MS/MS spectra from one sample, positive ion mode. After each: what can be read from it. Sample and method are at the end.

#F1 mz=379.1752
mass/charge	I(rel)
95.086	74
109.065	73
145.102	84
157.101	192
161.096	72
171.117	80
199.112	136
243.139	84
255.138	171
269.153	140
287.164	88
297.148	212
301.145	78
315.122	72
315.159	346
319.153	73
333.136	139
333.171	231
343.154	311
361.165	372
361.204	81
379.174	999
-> Likely formula C20H26O7 ([M+H]+, ion C20H27O7+). Retention time: 370 s.
Annotated peaks: 95.086 = C7H11+ | 109.065 = C7H9O+ | 145.102 = C11H13+ | 157.101 = C12H13+ | 161.096 = C11H13O+ | 171.117 = C13H15+ | 199.112 = C14H15O+ | 243.139 = C16H19O2+ | 255.138 = C17H19O2+ | 269.153 = C18H21O2+ | 287.164 = C18H23O3+ | 297.148 = C19H21O3+ | 301.145 = C18H21O4+ | 315.122 = C18H19O5+ | 315.159 = C19H23O4+ | 319.153 = C18H23O5+ | 333.171 = C19H25O5+ | 343.154 = C20H23O5+ | 361.165 = C20H25O6+ | 379.174 = C20H27O7+ precursor

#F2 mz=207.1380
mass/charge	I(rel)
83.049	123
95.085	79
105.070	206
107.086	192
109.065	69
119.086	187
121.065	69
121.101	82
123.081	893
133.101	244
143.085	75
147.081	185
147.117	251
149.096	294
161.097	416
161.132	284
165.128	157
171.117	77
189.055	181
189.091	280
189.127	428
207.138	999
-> The ion is C13H19O2+. Retention time: 374 s.
Annotated peaks: 83.049 = C5H7O+ | 95.085 = C7H11+ | 105.070 = C8H9+ | 107.086 = C8H11+ | 109.065 = C7H9O+ | 119.086 = C9H11+ | 121.065 = C8H9O+ | 121.101 = C9H13+ | 123.081 = C8H11O+ | 133.101 = C10H13+ | 143.085 = C11H11+ | 147.081 = C10H11O+ | 147.117 = C11H15+ | 149.096 = C10H13O+ | 161.097 = C11H13O+ | 161.132 = C12H17+ | 165.128 = C11H17O+ | 171.117 = C13H15+ | 189.127 = C13H17O+ | 207.138 = C13H19O2+ precursor
Chance of each structure for C13H18O2 [M+H]+: 0.07 4-Oxo-b-ionone, CC(=O)C=CC1=C(C)C(=O)CCC1(C)C | 0.05 3,5,5-trimethyl-4-[(E)-3-oxobut-1-enyl]cyclohex-2-en-1-one, CC(=O)C=CC1C(C)=CC(=O)CC1(C)C | 0.05 CC1=CCC2(O1)C(C)=CC(=O)CC2(C)C | 0.83 other

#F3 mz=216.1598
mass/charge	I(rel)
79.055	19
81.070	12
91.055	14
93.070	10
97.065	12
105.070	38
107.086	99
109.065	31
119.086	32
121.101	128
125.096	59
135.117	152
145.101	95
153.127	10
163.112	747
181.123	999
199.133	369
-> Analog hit: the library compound | CC(C)(O)C1CC=C(CCO)C(O)C1 | [M+NH4]+ | delta -2.0157 | -H2. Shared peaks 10, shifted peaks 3. Formula C11H18O3, [M+NH4]+. The formula is firmer than the structure. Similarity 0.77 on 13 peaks. Retention time: 377 s.
Annotated peaks: 79.055 = C6H7+ | 81.070 = C6H9+ | 91.055 = C7H7+ | 93.070 = C7H9+ | 97.065 = C6H9O+ | 105.070 = C8H9+ | 107.086 = C8H11+ | 109.065 = C7H9O+ | 119.086 = C9H11+ | 121.101 = C9H13+ | 125.096 = C8H13O+ | 145.101 = C11H13+ | 163.112 = C11H15O+ | 181.123 = C11H17O2+

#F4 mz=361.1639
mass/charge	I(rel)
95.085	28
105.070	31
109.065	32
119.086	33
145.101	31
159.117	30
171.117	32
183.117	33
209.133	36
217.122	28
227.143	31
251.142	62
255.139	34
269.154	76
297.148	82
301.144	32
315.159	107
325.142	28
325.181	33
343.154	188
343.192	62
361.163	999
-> The ion is C20H25O6+. Retention time: 378 s.
Annotated peaks: 95.085 = C7H11+ | 105.070 = C8H9+ | 109.065 = C7H9O+ | 119.086 = C9H11+ | 145.101 = C11H13+ | 159.117 = C12H15+ | 171.117 = C13H15+ | 183.117 = C14H15+ | 209.133 = C16H17+ | 217.122 = C14H17O2+ | 227.143 = C16H19O+ | 255.139 = C17H19O2+ | 269.154 = C18H21O2+ | 297.148 = C19H21O3+ | 301.144 = C18H21O4+ | 315.159 = C19H23O4+ | 343.154 = C20H23O5+ | 361.163 = C20H25O6+ precursor

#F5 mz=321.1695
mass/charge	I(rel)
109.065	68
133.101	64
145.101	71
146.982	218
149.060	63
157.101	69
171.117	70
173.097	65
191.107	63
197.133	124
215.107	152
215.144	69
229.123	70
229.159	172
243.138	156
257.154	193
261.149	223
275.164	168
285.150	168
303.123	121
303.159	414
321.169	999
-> The ion is C18H25O5+. Retention time: 378 s.
Annotated peaks: 109.065 = C7H9O+ | 133.101 = C10H13+ | 145.101 = C11H13+ | 149.060 = C9H9O2+ | 157.101 = C12H13+ | 171.117 = C13H15+ | 173.097 = C12H13O+ | 191.107 = C12H15O2+ | 197.133 = C15H17+ | 215.107 = C14H15O2+ | 215.144 = C15H19O+ | 229.123 = C15H17O2+ | 229.159 = C16H21O+ | 243.138 = C16H19O2+ | 257.154 = C17H21O2+ | 261.149 = C16H21O3+ | 275.164 = C17H23O3+ | 285.150 = C18H21O3+ | 303.159 = C18H23O4+ | 321.169 = C18H25O5+ precursor

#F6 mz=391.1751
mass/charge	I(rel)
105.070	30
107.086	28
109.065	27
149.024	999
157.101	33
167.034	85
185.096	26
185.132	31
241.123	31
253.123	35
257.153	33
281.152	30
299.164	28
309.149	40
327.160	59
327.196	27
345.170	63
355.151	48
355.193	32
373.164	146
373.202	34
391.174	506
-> Likely formula C21H26O7 ([M+H]+, ion C21H27O7+). Retention time: 380 s.
Annotated peaks: 149.024 = C8H5O3+ | 167.034 = C8H7O4+ | 309.149 = C20H21O3+ | 327.160 = C20H23O4+ | 345.170 = C20H25O5+ | 373.164 = C21H25O6+ | 391.174 = C21H27O7+ precursor

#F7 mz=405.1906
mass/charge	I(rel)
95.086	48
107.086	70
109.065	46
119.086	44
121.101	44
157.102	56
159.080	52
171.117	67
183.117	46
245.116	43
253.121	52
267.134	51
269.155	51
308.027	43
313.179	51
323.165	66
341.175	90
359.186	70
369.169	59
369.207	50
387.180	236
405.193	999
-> Likely formula C22H28O7 ([M+H]+, ion C22H29O7+). Retention time: 383 s.
Annotated peaks: 95.086 = C7H11+ | 107.086 = C8H11+ | 109.065 = C7H9O+ | 119.086 = C9H11+ | 121.101 = C9H13+ | 157.102 = C12H13+ | 159.080 = C11H11O+ | 171.117 = C13H15+ | 183.117 = C14H15+ | 269.155 = C18H21O2+ | 313.179 = C20H25O3+ | 323.165 = C21H23O3+ | 341.175 = C21H25O4+ | 359.186 = C21H27O5+ | 369.169 = C22H25O5+ | 387.180 = C22H27O6+ | 405.193 = C22H29O7+ precursor
Chance of each structure for C22H28O7 [M+H]+: 0.42 Scytalidic-acid, CCCCCC1CC2=C(CC(O)(CCCC)CC3=C1C(=O)OC3=O)C(=O)OC2=O | 0.07 5-hydroxy-deoxyscytalidin, CCCCCC1CC2=C(C(=O)OC2=O)C(O)C(CCCC)CC2=C1C(=O)OC2=O | 0.06 CCCCC1CCC2=C(CC(C(O)CCCC)C3=C1C(=O)OC3=O)C(=O)OC2=O | 0.03 CC1C(=O)OC2CC34C5OC(=O)C3(OC3OC(=O)C(C)C34C(C(C)(C)C)C5C)C21 | 0.42 other

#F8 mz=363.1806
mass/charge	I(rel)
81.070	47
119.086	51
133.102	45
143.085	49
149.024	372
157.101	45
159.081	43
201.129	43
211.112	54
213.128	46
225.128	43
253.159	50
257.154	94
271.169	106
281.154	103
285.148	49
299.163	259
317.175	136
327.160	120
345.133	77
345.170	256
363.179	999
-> Likely formula C20H26O6 ([M+H]+, ion C20H27O6+). Retention time: 383 s.
Annotated peaks: 81.070 = C6H9+ | 119.086 = C9H11+ | 133.102 = C10H13+ | 143.085 = C11H11+ | 149.024 = C8H5O3+ | 157.101 = C12H13+ | 159.081 = C11H11O+ | 211.112 = C15H15O+ | 213.128 = C15H17O+ | 225.128 = C16H17O+ | 253.159 = C18H21O+ | 257.154 = C17H21O2+ | 271.169 = C18H23O2+ | 281.154 = C19H21O2+ | 285.148 = C18H21O3+ | 317.175 = C19H25O4+ | 327.160 = C20H23O4+ | 345.170 = C20H25O5+ | 363.179 = C20H27O6+ precursor

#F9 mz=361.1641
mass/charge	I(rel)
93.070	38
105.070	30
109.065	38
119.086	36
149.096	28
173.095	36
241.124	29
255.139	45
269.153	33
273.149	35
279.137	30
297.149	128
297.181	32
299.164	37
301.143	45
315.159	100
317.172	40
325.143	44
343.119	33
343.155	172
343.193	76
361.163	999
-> The ion is C20H25O6+. Retention time: 384 s.
Annotated peaks: 93.070 = C7H9+ | 105.070 = C8H9+ | 109.065 = C7H9O+ | 119.086 = C9H11+ | 149.096 = C10H13O+ | 241.124 = C16H17O2+ | 255.139 = C17H19O2+ | 269.153 = C18H21O2+ | 273.149 = C17H21O3+ | 297.149 = C19H21O3+ | 299.164 = C19H23O3+ | 301.143 = C18H21O4+ | 315.159 = C19H23O4+ | 325.143 = C20H21O4+ | 343.155 = C20H23O5+ | 361.163 = C20H25O6+ precursor

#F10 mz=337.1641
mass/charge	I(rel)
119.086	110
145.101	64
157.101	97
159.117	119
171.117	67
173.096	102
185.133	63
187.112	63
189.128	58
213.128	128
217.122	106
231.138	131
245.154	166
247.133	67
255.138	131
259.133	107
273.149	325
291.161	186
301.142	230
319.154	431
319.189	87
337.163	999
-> Likely formula C18H24O6 ([M+H]+, ion C18H25O6+). Retention time: 384 s.
Annotated peaks: 119.086 = C9H11+ | 145.101 = C11H13+ | 157.101 = C12H13+ | 159.117 = C12H15+ | 171.117 = C13H15+ | 173.096 = C12H13O+ | 185.133 = C14H17+ | 187.112 = C13H15O+ | 189.128 = C13H17O+ | 213.128 = C15H17O+ | 217.122 = C14H17O2+ | 231.138 = C15H19O2+ | 245.154 = C16H21O2+ | 247.133 = C15H19O3+ | 255.138 = C17H19O2+ | 259.133 = C16H19O3+ | 273.149 = C17H21O3+ | 291.161 = C17H23O4+ | 319.154 = C18H23O5+ | 337.163 = C18H25O6+ precursor

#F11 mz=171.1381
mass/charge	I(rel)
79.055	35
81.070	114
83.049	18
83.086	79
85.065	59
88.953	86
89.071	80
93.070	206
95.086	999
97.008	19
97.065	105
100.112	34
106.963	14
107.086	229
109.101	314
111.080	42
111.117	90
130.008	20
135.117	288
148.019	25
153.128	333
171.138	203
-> Likely formula C10H18O2 ([M+H]+, ion C10H19O2+). Retention time: 385 s.
Annotated peaks: 81.070 = C6H9+ | 83.086 = C6H11+ | 85.065 = C5H9O+ | 93.070 = C7H9+ | 95.086 = C7H11+ | 97.065 = C6H9O+ | 107.086 = C8H11+ | 109.101 = C8H13+ | 111.080 = C7H11O+ | 111.117 = C8H15+ | 135.117 = C10H15+ | 153.128 = C10H17O+ | 171.138 = C10H19O2+ precursor
Chance of each structure for C10H18O2 [M+H]+: 0.18 3-propan-2-ylheptane-2,6-dione, CC(=O)CCC(C(C)=O)C(C)C | 0.08 delta-Decalactone, CCCCCC1CCCC(=O)O1 | 0.04 decane-2,9-dione, CC(=O)CCCCCCC(C)=O | 0.70 other

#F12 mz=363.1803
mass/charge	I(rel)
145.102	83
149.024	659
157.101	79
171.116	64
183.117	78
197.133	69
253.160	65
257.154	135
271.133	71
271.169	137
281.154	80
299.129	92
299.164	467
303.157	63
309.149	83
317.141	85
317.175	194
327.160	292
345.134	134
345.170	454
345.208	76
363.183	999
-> Likely formula C20H26O6 ([M+H]+, ion C20H27O6+). Retention time: 389 s.
Annotated peaks: 145.102 = C11H13+ | 149.024 = C8H5O3+ | 157.101 = C12H13+ | 171.116 = C13H15+ | 183.117 = C14H15+ | 197.133 = C15H17+ | 253.160 = C18H21O+ | 257.154 = C17H21O2+ | 271.133 = C17H19O3+ | 271.169 = C18H23O2+ | 281.154 = C19H21O2+ | 299.129 = C18H19O4+ | 299.164 = C19H23O3+ | 309.149 = C20H21O3+ | 317.175 = C19H25O4+ | 327.160 = C20H23O4+ | 345.170 = C20H25O5+ | 363.183 = C20H27O6+ precursor

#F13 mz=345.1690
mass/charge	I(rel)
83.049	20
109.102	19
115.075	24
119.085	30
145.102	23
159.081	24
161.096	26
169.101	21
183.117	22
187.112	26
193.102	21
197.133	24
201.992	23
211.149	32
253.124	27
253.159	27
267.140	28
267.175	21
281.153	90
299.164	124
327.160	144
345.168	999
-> The ion is C20H25O5+. Retention time: 390 s.
Annotated peaks: 83.049 = C5H7O+ | 109.102 = C8H13+ | 115.075 = C6H11O2+ | 119.085 = C9H11+ | 145.102 = C11H13+ | 159.081 = C11H11O+ | 161.096 = C11H13O+ | 169.101 = C13H13+ | 183.117 = C14H15+ | 187.112 = C13H15O+ | 193.102 = C15H13+ | 197.133 = C15H17+ | 211.149 = C16H19+ | 253.159 = C18H21O+ | 267.175 = C19H23O+ | 281.153 = C19H21O2+ | 299.164 = C19H23O3+ | 327.160 = C20H23O4+ | 345.168 = C20H25O5+ precursor

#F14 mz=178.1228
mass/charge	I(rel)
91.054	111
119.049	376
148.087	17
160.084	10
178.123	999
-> The ion is C11H16NO+. Retention time: 391 s.
Annotated peaks: 91.054 = C7H7+ | 119.049 = C8H7O+ | 178.123 = C11H16NO+ precursor

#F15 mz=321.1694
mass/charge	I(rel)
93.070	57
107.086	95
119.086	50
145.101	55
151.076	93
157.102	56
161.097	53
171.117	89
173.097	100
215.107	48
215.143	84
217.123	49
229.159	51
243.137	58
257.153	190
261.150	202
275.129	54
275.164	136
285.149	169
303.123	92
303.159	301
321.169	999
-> Likely formula C18H24O5 ([M+H]+, ion C18H25O5+). Retention time: 391 s.
Annotated peaks: 93.070 = C7H9+ | 107.086 = C8H11+ | 119.086 = C9H11+ | 145.101 = C11H13+ | 151.076 = C9H11O2+ | 157.102 = C12H13+ | 161.097 = C11H13O+ | 171.117 = C13H15+ | 173.097 = C12H13O+ | 215.107 = C14H15O2+ | 215.143 = C15H19O+ | 217.123 = C14H17O2+ | 229.159 = C16H21O+ | 257.153 = C17H21O2+ | 261.150 = C16H21O3+ | 275.129 = C16H19O4+ | 275.164 = C17H23O3+ | 285.149 = C18H21O3+ | 303.159 = C18H23O4+ | 321.169 = C18H25O5+ precursor

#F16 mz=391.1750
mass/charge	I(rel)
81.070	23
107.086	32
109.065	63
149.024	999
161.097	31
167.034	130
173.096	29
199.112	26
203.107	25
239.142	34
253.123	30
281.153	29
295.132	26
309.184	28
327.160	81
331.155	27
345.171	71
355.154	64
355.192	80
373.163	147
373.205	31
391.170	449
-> Likely formula C21H26O7 ([M+H]+, ion C21H27O7+). Retention time: 393 s.
Annotated peaks: 109.065 = C7H9O+ | 149.024 = C8H5O3+ | 167.034 = C8H7O4+ | 327.160 = C20H23O4+ | 345.171 = C20H25O5+ | 355.154 = C21H23O5+

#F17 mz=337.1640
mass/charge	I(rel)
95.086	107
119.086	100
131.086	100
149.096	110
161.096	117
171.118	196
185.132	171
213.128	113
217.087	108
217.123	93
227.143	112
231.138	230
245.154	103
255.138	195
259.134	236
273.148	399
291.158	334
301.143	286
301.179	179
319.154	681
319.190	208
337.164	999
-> Likely formula C18H24O6 ([M+H]+, ion C18H25O6+). Retention time: 393 s.
Annotated peaks: 95.086 = C7H11+ | 119.086 = C9H11+ | 131.086 = C10H11+ | 149.096 = C10H13O+ | 161.096 = C11H13O+ | 171.118 = C13H15+ | 185.132 = C14H17+ | 213.128 = C15H17O+ | 217.087 = C13H13O3+ | 217.123 = C14H17O2+ | 227.143 = C16H19O+ | 231.138 = C15H19O2+ | 245.154 = C16H21O2+ | 255.138 = C17H19O2+ | 259.134 = C16H19O3+ | 273.148 = C17H21O3+ | 301.143 = C18H21O4+ | 319.154 = C18H23O5+ | 337.164 = C18H25O6+ precursor

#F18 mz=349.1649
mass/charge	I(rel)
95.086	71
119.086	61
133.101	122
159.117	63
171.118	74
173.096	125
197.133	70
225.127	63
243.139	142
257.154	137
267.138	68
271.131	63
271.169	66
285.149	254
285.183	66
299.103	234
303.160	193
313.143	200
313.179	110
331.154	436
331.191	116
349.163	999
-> The ion is C19H25O6+. Retention time: 394 s.
Annotated peaks: 95.086 = C7H11+ | 119.086 = C9H11+ | 133.101 = C10H13+ | 159.117 = C12H15+ | 171.118 = C13H15+ | 173.096 = C12H13O+ | 197.133 = C15H17+ | 225.127 = C16H17O+ | 243.139 = C16H19O2+ | 257.154 = C17H21O2+ | 267.138 = C18H19O2+ | 271.169 = C18H23O2+ | 285.149 = C18H21O3+ | 303.160 = C18H23O4+ | 313.143 = C19H21O4+ | 331.154 = C19H23O5+ | 349.163 = C19H25O6+ precursor

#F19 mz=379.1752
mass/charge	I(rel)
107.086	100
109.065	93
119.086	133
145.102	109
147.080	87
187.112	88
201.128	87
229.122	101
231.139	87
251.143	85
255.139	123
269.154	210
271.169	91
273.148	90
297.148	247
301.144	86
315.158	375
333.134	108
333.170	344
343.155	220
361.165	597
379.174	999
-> Likely formula C20H26O7 ([M+H]+, ion C20H27O7+). Retention time: 397 s.
Annotated peaks: 107.086 = C8H11+ | 109.065 = C7H9O+ | 119.086 = C9H11+ | 145.102 = C11H13+ | 147.080 = C10H11O+ | 187.112 = C13H15O+ | 201.128 = C14H17O+ | 229.122 = C15H17O2+ | 231.139 = C15H19O2+ | 251.143 = C18H19O+ | 255.139 = C17H19O2+ | 269.154 = C18H21O2+ | 271.169 = C18H23O2+ | 273.148 = C17H21O3+ | 297.148 = C19H21O3+ | 301.144 = C18H21O4+ | 315.158 = C19H23O4+ | 333.134 = C18H21O6+ | 333.170 = C19H25O5+ | 343.155 = C20H23O5+ | 361.165 = C20H25O6+ | 379.174 = C20H27O7+ precursor

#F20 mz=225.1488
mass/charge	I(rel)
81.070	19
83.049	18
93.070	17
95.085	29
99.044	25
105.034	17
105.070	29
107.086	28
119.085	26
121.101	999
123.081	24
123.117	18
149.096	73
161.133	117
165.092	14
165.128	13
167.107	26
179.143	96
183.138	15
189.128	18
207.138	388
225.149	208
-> Likely formula C13H20O3 ([M+H]+, ion C13H21O3+). Retention time: 397 s.
Annotated peaks: 121.101 = C9H13+ | 149.096 = C10H13O+ | 161.133 = C12H17+ | 179.143 = C12H19O+ | 207.138 = C13H19O2+ | 225.149 = C13H21O3+ precursor

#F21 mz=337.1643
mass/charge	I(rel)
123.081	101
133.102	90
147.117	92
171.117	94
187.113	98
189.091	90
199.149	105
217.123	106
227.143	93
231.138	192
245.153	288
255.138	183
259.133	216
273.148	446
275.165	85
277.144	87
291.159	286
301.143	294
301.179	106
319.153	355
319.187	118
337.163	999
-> Likely formula C18H24O6 ([M+H]+, ion C18H25O6+). Retention time: 399 s.
Annotated peaks: 123.081 = C8H11O+ | 133.102 = C10H13+ | 147.117 = C11H15+ | 171.117 = C13H15+ | 187.113 = C13H15O+ | 189.091 = C12H13O2+ | 199.149 = C15H19+ | 217.123 = C14H17O2+ | 227.143 = C16H19O+ | 231.138 = C15H19O2+ | 245.153 = C16H21O2+ | 255.138 = C17H19O2+ | 259.133 = C16H19O3+ | 273.148 = C17H21O3+ | 275.165 = C17H23O3+ | 277.144 = C16H21O4+ | 291.159 = C17H23O4+ | 301.143 = C18H21O4+ | 319.153 = C18H23O5+ | 337.163 = C18H25O6+ precursor

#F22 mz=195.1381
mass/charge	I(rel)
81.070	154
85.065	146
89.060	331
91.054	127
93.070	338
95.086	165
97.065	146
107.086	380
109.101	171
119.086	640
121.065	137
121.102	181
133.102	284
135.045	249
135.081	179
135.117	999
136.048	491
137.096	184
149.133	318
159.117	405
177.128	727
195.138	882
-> The ion is C12H19O2+. Retention time: 400 s.
Annotated peaks: 81.070 = C6H9+ | 85.065 = C5H9O+ | 91.054 = C7H7+ | 93.070 = C7H9+ | 95.086 = C7H11+ | 97.065 = C6H9O+ | 107.086 = C8H11+ | 109.101 = C8H13+ | 119.086 = C9H11+ | 121.065 = C8H9O+ | 121.102 = C9H13+ | 133.102 = C10H13+ | 135.081 = C9H11O+ | 135.117 = C10H15+ | 137.096 = C9H13O+ | 149.133 = C11H17+ | 159.117 = C12H15+ | 177.128 = C12H17O+ | 195.138 = C12H19O2+ precursor

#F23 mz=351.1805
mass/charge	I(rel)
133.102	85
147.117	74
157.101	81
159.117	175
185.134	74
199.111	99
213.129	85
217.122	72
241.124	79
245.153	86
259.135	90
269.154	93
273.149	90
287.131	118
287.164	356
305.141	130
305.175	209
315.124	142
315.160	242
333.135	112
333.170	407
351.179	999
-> The ion is C19H27O6+. Retention time: 400 s.
Annotated peaks: 133.102 = C10H13+ | 147.117 = C11H15+ | 157.101 = C12H13+ | 159.117 = C12H15+ | 185.134 = C14H17+ | 199.111 = C14H15O+ | 213.129 = C15H17O+ | 217.122 = C14H17O2+ | 241.124 = C16H17O2+ | 245.153 = C16H21O2+ | 259.135 = C16H19O3+ | 269.154 = C18H21O2+ | 273.149 = C17H21O3+ | 287.164 = C18H23O3+ | 305.175 = C18H25O4+ | 315.160 = C19H23O4+ | 333.170 = C19H25O5+ | 351.179 = C19H27O6+ precursor
Chance of each structure for C19H26O6 [M+H]+: 0.04 CC1=CC2OC(=O)C3(C)C2C(CC2(C)OC1CC2=O)OC3(O)C(C)C | 0.04 Eurycolactone E, CC1=CC(O)C(O)C2(C)C1CC(=O)C1(C)C3C(=O)OC(C3C)C(O)C12 | 0.03 Paecilomycine A, C=C1CC2OC(=O)C(C)C2C(C)(CC(=O)O)C1CCC(C)=CC(=O)O | 0.89 other

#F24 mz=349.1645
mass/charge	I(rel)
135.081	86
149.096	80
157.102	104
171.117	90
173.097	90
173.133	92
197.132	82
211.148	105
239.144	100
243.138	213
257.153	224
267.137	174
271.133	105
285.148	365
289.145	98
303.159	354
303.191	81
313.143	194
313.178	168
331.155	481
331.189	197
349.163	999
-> Likely formula C19H24O6 ([M+H]+, ion C19H25O6+). Retention time: 403 s.
Annotated peaks: 135.081 = C9H11O+ | 149.096 = C10H13O+ | 157.102 = C12H13+ | 171.117 = C13H15+ | 173.097 = C12H13O+ | 173.133 = C13H17+ | 197.132 = C15H17+ | 211.148 = C16H19+ | 239.144 = C17H19O+ | 243.138 = C16H19O2+ | 257.153 = C17H21O2+ | 267.137 = C18H19O2+ | 271.133 = C17H19O3+ | 285.148 = C18H21O3+ | 289.145 = C17H21O4+ | 303.159 = C18H23O4+ | 313.143 = C19H21O4+ | 331.155 = C19H23O5+ | 349.163 = C19H25O6+ precursor

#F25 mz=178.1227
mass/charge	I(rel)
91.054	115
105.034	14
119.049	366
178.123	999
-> The ion is C11H16NO+. Retention time: 403 s.
Annotated peaks: 91.054 = C7H7+ | 119.049 = C8H7O+ | 178.123 = C11H16NO+ precursor
Chance of each structure for C11H16NO [M]+: 0.31 trimethyl(phenacyl)azanium, C[N+](C)(C)CC(=O)c1ccccc1 | 0.69 other

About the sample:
Source given for the study: environmental samples
Instrument: Q-Exactive
Preparation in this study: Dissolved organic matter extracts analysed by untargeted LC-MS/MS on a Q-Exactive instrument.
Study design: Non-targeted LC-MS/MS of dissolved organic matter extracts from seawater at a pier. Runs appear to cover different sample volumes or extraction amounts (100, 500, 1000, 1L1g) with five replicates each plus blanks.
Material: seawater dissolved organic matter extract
Method: Q-Exactive LC-MS/MS
Project: DOM Scripps Pier - 02162016
Repository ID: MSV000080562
